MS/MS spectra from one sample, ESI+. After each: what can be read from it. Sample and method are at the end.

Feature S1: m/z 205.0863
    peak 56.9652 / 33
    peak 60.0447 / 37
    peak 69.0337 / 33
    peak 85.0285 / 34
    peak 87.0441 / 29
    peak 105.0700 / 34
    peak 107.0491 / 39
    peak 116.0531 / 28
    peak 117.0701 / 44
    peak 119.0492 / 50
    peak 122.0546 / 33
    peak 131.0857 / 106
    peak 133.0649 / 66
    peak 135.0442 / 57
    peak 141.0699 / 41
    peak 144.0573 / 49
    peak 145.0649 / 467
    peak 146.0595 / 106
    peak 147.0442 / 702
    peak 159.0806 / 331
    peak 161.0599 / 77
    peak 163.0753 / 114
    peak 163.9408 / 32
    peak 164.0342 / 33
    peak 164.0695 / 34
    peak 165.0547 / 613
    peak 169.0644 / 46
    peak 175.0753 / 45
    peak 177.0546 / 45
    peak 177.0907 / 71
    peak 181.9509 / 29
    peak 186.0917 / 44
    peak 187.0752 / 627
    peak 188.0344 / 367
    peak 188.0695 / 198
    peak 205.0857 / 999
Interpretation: Fragment formulas: 187.0752 C12H11O2+, 165.0547 C9H9O3+, 163.0753 C10H11O2+, 159.0806 C11H11O+, 147.0442 C9H7O2+, 145.0649 C10H9O+. Likely formula C12H12O3 ([M+H]+, ion C12H13O3+). Retention 1.0 min.

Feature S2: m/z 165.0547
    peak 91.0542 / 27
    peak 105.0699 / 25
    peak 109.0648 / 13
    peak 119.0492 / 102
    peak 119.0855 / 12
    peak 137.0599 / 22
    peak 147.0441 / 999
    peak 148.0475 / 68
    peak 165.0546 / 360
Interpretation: Main product ions: 147.0441 C9H7O2+, 119.0492 C8H7O+. Ion formula C9H9O3+; adduct and structure open. Class: Cinnamic acids and derivatives. Retention 1.0 min.

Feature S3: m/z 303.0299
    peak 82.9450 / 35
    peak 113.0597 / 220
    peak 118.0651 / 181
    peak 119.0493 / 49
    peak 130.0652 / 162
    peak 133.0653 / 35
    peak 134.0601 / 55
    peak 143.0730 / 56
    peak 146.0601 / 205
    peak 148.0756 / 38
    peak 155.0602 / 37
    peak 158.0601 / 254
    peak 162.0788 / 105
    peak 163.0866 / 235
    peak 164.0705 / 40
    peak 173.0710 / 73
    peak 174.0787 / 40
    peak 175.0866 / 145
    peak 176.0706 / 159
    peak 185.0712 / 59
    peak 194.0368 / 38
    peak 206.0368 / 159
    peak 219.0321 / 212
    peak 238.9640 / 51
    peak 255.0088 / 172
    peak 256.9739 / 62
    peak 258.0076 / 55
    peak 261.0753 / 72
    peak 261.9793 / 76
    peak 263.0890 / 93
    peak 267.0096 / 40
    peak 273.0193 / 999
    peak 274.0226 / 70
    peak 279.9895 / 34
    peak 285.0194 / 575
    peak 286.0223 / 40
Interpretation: Likely formula C12H12Cl2N2O3 ([M+H]+, ion C12H13Cl2N2O3+). Retention 1.0 min.

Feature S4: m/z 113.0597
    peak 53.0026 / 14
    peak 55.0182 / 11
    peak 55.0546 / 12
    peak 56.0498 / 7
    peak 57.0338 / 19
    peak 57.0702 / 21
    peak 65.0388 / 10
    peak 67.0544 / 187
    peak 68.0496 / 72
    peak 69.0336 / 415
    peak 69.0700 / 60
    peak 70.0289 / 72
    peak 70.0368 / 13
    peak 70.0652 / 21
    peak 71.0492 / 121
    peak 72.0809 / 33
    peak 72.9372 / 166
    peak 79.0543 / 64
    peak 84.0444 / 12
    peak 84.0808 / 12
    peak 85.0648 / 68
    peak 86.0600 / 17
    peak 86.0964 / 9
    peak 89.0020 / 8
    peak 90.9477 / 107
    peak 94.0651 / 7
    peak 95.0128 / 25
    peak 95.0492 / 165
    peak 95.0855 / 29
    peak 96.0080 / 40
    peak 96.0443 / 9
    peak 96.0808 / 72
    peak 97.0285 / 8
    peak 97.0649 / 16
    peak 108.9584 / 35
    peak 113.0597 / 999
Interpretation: Ion formula C6H9O2+; adduct and structure open. Retention 1.0 min.
Chance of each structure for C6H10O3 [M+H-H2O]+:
- (Hydroxyethyl)methacrylate, C=C(C)C(=O)OCCO (14%)
- something else (86%)

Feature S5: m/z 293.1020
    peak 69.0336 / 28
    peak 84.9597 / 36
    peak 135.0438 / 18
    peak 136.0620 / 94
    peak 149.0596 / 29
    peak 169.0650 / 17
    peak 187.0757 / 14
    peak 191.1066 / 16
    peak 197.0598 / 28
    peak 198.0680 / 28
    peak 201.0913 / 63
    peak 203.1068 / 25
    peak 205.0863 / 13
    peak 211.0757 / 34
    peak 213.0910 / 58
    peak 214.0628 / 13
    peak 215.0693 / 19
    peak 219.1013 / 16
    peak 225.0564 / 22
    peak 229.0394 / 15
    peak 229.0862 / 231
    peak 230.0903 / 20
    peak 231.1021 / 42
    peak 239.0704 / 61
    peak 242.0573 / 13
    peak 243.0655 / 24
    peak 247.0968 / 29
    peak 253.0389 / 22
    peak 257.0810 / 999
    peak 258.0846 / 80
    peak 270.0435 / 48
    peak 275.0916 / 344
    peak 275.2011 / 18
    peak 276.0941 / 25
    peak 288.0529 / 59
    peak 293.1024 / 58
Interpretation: Fragment formulas: 275.0916 C15H15O5+, 257.0810 C15H13O4+, 239.0704 C15H11O3+, 229.0862 C14H13O3+, 213.0910 C14H13O2+, 201.0913 C13H13O2+. Level 3: C15H16O6 | [M+H]+ | Altenuene or isomer | COc1cc(O)c2c(c1)C1=CC(O)C(O)CC1(C)OC2=O. Class: Benzopyrans. Retention 1.0 min.

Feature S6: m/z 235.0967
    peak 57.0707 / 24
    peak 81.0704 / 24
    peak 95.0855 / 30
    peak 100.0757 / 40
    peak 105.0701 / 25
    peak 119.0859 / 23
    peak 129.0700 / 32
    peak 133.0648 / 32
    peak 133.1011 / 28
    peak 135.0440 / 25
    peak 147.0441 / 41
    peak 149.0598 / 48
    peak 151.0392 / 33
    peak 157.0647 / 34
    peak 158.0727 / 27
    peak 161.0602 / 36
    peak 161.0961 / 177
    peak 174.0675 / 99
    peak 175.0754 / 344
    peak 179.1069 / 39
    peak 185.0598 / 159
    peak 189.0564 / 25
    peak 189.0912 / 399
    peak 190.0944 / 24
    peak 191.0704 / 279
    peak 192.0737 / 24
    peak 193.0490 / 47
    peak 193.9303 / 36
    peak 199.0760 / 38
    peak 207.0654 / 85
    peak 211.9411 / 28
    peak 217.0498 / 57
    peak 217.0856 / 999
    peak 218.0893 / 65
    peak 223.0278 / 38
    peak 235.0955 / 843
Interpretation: Assigned ions: 217.0856 C13H13O3+, 189.0912 C12H13O2+. Likely formula C13H14O4 ([M+H]+, ion C13H15O4+). Retention 1.1 min.

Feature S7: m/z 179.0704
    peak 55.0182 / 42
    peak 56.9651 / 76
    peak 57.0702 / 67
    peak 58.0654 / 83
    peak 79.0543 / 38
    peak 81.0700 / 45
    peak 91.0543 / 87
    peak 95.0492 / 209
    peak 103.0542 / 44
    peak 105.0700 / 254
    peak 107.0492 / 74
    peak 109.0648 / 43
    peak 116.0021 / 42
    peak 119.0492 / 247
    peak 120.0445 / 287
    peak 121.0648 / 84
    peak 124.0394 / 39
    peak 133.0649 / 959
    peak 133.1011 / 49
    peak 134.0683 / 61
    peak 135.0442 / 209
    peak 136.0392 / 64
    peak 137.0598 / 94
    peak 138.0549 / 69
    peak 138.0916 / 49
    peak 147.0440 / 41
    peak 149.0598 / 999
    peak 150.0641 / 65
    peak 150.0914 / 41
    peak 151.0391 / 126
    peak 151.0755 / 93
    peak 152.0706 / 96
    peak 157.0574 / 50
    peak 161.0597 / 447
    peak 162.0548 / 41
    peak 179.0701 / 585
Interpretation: Likely formula C10H10O3 ([M+H]+, ion C10H11O3+). Retention 1.1 min.

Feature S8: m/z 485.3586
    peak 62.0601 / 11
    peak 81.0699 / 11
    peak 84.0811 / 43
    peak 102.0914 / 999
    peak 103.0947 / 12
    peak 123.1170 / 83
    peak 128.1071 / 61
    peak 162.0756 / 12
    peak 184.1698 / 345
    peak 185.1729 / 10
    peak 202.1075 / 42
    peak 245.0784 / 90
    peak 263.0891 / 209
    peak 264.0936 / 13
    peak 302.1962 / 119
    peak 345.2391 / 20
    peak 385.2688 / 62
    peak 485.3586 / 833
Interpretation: Peaks explained: 184.1698 C11H22NO+, 102.0914 C5H12NO+. Likely formula C26H48N2O6 ([M+H]+, ion C26H49N2O6+). Retention 1.1 min.
Chance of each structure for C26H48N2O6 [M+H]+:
- CC1(C)CC(OC(=O)CCC(=O)OC2CC(C)(C)N(CCO)C(C)(C)C2)CC(C)(C)N1CCO (49%)
- CCON1C(C)(C)CC(OC(=O)CCC(=O)OC2CC(C)(C)N(OCC)C(C)(C)C2)CC1(C)C (5%)
- something else (46%)

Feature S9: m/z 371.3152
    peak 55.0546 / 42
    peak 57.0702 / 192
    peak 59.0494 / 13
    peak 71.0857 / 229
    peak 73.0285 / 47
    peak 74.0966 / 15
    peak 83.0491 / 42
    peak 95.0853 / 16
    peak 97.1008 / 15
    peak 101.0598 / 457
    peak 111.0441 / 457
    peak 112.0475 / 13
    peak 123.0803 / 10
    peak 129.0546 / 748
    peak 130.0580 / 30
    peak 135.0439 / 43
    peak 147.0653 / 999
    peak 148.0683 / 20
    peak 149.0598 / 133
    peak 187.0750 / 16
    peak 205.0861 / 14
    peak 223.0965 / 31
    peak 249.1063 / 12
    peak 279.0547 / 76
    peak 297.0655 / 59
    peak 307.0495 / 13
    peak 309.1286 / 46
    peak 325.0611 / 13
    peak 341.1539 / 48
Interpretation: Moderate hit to Di(2-ethylhexyl) adipate, CCCCC(CC)COC(=O)CCCCC(=O)OCC(CC)CCCC; C22H42O4 as [M+H]+. The formula is firmer than the structure. Belongs to Lipids and lipid-like molecules > Fatty Acyls. Retention 1.1 min.

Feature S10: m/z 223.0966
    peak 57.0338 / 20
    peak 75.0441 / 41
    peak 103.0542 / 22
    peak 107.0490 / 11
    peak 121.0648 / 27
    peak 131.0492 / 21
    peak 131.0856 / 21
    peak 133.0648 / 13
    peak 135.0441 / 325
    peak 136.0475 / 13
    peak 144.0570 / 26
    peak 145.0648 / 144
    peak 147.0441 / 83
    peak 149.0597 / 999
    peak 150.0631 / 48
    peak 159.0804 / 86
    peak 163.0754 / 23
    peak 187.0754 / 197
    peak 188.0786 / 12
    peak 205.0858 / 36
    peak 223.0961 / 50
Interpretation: Ion formula C12H15O4+; adduct and structure open. Retention 1.1 min.

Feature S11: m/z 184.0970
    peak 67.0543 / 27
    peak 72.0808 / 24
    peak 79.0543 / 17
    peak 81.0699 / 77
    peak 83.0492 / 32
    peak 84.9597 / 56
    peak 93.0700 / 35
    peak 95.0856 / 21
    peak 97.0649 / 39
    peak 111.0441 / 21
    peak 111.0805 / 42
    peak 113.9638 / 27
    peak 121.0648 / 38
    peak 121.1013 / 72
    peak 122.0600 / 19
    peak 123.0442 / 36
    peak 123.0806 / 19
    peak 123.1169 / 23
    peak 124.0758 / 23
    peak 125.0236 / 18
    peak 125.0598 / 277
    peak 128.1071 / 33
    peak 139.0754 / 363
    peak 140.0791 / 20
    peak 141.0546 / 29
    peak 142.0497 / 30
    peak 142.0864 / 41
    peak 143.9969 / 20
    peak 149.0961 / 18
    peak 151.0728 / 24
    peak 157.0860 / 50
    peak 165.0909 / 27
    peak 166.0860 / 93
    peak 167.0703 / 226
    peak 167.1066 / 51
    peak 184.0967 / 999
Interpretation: Fragments: 167.0703 C9H11O3+, 166.0860 C9H12NO2+, 157.0860 C8H13O3+, 139.0754 C8H11O2+, 125.0598 C7H9O2+, 81.0699 C6H9+. Likely formula C9H13NO3 ([M+H]+, ion C9H14NO3+). Retention 1.1 min.
Chance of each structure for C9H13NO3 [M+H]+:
- 3-Aipta, CC(=O)C1=C(O)C(C(C)C)NC1=O (20%)
- something else (80%)

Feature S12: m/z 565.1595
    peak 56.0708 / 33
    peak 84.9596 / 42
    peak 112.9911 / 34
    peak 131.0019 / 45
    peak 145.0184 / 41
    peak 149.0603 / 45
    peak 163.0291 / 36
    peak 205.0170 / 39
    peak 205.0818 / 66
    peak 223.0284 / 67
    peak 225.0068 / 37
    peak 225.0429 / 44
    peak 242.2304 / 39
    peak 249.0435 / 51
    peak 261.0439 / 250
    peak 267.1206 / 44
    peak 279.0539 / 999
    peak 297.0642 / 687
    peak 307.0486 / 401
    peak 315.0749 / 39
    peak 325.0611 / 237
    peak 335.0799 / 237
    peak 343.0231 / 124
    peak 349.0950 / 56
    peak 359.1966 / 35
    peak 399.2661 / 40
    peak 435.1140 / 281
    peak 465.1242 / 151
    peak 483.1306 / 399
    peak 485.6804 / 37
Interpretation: Not annotated. Retention 1.1 min.

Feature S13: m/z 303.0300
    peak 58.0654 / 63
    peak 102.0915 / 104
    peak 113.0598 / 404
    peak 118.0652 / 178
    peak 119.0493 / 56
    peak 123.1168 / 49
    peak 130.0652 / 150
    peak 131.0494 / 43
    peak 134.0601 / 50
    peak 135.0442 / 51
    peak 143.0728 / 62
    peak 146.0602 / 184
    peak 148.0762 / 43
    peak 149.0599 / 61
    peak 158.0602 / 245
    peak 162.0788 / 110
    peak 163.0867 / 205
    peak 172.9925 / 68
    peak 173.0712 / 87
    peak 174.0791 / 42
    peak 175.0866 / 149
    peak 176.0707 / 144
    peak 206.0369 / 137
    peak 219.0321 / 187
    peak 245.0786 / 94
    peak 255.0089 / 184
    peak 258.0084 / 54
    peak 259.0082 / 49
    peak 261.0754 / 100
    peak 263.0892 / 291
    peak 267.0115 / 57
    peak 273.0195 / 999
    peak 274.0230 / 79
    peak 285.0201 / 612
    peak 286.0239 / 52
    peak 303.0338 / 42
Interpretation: Likely formula C12H12Cl2N2O3 ([M+H]+, ion C12H13Cl2N2O3+). Retention 1.2 min.

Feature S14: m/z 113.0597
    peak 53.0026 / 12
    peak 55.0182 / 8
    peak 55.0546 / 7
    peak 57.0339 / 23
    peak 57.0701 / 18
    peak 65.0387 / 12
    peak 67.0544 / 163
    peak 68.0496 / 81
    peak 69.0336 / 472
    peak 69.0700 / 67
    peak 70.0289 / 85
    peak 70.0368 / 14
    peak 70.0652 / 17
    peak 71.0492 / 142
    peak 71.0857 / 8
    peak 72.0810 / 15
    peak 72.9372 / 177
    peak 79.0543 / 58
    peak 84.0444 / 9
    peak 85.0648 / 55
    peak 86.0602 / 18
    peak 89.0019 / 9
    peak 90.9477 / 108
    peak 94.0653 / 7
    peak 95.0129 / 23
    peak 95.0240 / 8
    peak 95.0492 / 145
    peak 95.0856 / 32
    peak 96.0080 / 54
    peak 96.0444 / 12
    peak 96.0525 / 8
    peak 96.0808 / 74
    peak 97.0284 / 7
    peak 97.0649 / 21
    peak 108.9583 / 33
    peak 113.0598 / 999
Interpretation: Peaks explained: 69.0336 C4H5O+, 67.0544 C5H7+. Ion formula C6H9O2+; adduct and structure open. Retention 1.2 min.
Chance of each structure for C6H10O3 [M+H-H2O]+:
- (Hydroxyethyl)methacrylate, C=C(C)C(=O)OCCO (14%)
- something else (86%)

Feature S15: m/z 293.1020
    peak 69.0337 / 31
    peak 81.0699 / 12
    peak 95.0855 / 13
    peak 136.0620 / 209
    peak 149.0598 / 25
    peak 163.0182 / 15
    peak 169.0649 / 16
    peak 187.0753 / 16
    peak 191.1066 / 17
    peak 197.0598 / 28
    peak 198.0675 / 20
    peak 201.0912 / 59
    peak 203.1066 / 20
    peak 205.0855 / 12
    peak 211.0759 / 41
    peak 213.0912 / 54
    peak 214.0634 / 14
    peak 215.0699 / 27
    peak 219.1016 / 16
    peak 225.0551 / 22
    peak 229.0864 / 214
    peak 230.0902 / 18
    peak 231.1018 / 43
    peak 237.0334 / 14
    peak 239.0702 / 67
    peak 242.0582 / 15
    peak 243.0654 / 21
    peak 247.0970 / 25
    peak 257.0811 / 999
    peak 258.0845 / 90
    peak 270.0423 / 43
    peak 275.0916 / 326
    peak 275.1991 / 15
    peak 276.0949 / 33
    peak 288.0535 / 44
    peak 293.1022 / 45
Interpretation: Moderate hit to Altenuene, COc1cc(O)c2c(c1)C1=CC(O)C(O)CC1(C)OC2=O; C15H16O6 as [M+H]+. The formula is firmer than the structure. Class: Organoheterocyclic compounds > Benzopyrans. Retention 1.2 min.

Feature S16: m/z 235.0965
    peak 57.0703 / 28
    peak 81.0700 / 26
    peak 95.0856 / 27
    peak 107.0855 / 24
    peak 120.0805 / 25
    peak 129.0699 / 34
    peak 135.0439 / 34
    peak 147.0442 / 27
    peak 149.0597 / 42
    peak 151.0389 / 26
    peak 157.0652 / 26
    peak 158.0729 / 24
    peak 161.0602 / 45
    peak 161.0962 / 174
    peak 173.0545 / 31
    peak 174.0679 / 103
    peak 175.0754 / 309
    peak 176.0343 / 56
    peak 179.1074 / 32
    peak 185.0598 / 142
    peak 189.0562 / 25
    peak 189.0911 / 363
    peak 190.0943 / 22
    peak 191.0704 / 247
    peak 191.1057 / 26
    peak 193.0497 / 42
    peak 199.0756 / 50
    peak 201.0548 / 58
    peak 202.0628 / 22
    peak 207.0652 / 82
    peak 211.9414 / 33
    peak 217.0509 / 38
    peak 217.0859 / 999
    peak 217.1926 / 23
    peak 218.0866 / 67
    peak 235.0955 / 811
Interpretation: Fragments: 217.0859 C13H13O3+, 189.0911 C12H13O2+, 175.0754 C11H11O2+. Likely formula C13H14O4 ([M+H]+, ion C13H15O4+). Retention 1.2 min.

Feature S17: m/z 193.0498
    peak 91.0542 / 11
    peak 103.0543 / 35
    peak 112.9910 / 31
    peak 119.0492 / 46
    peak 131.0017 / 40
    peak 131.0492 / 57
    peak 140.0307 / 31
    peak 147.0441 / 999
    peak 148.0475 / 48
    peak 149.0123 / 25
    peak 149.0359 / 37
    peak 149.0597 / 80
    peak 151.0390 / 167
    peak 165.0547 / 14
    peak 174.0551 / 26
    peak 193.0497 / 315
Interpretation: Likely formula C10H8O4 ([M+H]+, ion C10H9O4+). Retention 1.2 min.

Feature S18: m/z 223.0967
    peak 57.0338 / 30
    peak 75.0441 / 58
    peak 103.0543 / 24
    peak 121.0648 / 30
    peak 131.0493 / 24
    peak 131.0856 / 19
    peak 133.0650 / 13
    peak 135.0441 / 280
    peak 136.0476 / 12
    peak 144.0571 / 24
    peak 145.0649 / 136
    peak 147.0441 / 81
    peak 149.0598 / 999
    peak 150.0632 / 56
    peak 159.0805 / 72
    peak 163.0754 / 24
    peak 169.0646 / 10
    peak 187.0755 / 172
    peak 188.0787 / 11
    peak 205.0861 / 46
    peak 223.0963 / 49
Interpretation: Ion formula C12H15O4+; adduct and structure open. Retention 1.3 min.

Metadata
Source: Alternaria
Instrument: Q Exactive
Preparation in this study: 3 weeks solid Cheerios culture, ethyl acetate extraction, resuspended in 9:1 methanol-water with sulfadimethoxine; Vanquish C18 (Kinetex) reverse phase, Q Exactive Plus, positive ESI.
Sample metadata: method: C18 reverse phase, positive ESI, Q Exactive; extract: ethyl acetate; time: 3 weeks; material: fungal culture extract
Title: Chemical and Genetic Fungal Diversity
Tags: LCMS, ALTERNARIA
